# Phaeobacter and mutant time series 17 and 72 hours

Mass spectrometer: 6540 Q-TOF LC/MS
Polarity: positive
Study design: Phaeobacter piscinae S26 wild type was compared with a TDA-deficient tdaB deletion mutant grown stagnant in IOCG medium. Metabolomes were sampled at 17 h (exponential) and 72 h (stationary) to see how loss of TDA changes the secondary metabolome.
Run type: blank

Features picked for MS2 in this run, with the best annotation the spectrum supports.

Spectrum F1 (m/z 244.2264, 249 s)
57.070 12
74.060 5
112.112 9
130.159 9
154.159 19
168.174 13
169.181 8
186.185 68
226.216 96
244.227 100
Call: Ion C14H30NO2+, likely [M+H]+ of C14H29NO2; structure open. Confidence 0.93.
Fragment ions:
57.070: C4H9+ loss of C10H21NO2
74.060: C3H8NO+ loss of C11H22O
112.112: C7H14N+ loss of C7H16O2
130.159: C8H20N+ loss of C6H10O2
154.159: C10H20N+ loss of C4H10O2
168.174: C11H22N+ loss of C3H8O2
186.185: C11H24NO+ loss of C3H6O
226.216: C14H28NO+ loss of H2O
244.227: C14H30NO2+ precursor

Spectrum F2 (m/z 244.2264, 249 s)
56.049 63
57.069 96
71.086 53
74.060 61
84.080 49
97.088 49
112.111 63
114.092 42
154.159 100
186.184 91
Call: Ion C14H30NO2+, likely [M+H]+ of C14H29NO2; structure open. Confidence 0.89.
Fragment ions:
56.049: C3H6N+ loss of C11H24O2
57.069: C4H9+ loss of C10H21NO2
71.086: C5H11+ loss of C9H19NO2
74.060: C3H8NO+ loss of C11H22O
84.080: C5H10N+ loss of C9H20O2
112.111: C7H14N+ loss of C7H16O2
114.092: C6H12NO+ loss of C8H18O
154.159: C10H20N+ loss of C4H10O2
186.184: C11H24NO+ loss of C3H6O

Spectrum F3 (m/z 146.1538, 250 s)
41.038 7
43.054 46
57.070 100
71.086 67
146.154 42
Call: The ion is C8H20NO+. Confidence 1.00.
Fragment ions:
41.038: C3H5+ loss of C5H15NO
43.054: C3H7+ loss of C5H13NO
57.070: C4H9+ loss of C4H11NO
71.086: C5H11+ loss of C3H9NO
146.154: C8H20NO+ precursor

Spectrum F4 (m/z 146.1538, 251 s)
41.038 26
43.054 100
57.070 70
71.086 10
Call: The ion is C8H20NO+. Class: Organonitrogen compounds. Confidence 1.00.
Fragment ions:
41.038: C3H5+ loss of C5H15NO
43.054: C3H7+ loss of C5H13NO
57.070: C4H9+ loss of C4H11NO
71.086: C5H11+ loss of C3H9NO

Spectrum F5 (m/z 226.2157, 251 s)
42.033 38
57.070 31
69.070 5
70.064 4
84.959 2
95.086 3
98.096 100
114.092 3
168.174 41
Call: The ion is C14H28NO+. Confidence 1.00.
Fragment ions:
42.033: C2H4N+ loss of C12H24O
57.070: C4H9+ loss of C10H19NO
69.070: C5H9+ loss of C9H19NO
70.064: C4H8N+ loss of C10H20O
98.096: C6H12N+ loss of C8H16O
168.174: C11H22N+ loss of C3H6O
